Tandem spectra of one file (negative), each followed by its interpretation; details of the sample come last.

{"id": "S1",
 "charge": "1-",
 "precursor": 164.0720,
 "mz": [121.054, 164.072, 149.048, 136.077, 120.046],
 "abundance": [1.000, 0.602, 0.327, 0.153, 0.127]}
Ion C9H10NO2-, likely [M-H]- of C9H11NO2; structure open. Eluted at 5.5 min.
Peak assignments: 164.072 C9H10NO2- precursor | 149.048 C8H7NO2-• | 136.077 C8H10NO- (CO lost) | 121.054 C7H7NO-• | 120.046 C7H6NO- (C2H4O lost)

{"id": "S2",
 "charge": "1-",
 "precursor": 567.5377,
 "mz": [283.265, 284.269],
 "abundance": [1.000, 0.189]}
Ion formula C36H71O4-; adduct and structure open. Eluted at 10.0 min.
Peak assignments: 283.265 C18H35O2-

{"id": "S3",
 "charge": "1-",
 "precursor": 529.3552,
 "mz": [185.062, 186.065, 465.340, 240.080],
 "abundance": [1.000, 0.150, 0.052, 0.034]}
Ion formula C32H49O6-; adduct and structure open. Another ion of the same compound would help confirm this. Eluted at 11.3 min.
Peak assignments: 185.062 C12H9O2-

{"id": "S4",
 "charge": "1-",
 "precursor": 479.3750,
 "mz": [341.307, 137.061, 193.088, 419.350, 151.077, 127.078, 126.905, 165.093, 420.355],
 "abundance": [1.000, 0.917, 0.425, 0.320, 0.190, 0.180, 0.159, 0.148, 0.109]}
Ion formula probably C29H51O5-. Eluted at 9.9 min.
Peak assignments: 341.307 C21H41O3- | 193.088 C11H13O3- | 165.093 C10H13O2- | 151.077 C9H11O2- | 137.061 C8H9O2-

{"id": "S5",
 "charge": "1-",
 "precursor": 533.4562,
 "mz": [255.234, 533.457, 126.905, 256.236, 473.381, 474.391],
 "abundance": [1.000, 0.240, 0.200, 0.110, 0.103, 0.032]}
Ion formula C32H62NaO4-; adduct and structure open. Another ion of the same compound would help confirm this. Eluted at 9.0 min.
Peak assignments: 533.457 C32H62NaO4- precursor | 255.234 C16H31O2-

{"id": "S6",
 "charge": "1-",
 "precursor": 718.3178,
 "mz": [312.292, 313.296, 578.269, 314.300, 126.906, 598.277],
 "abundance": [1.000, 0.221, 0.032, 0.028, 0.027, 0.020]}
Ion C37H42F2N7O6-; neutral C37H43F2N7O6, RDBE 19; structure open. Eluted at 10.9 min.

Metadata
Sample origin: Asparagopsis taxiformis
Acquired on: Bruker timsTOF
Sampling year: 2023
Material: gametophyte thalli
Time: Spring
Sample metadata: month: 4; sample source: sample
Study: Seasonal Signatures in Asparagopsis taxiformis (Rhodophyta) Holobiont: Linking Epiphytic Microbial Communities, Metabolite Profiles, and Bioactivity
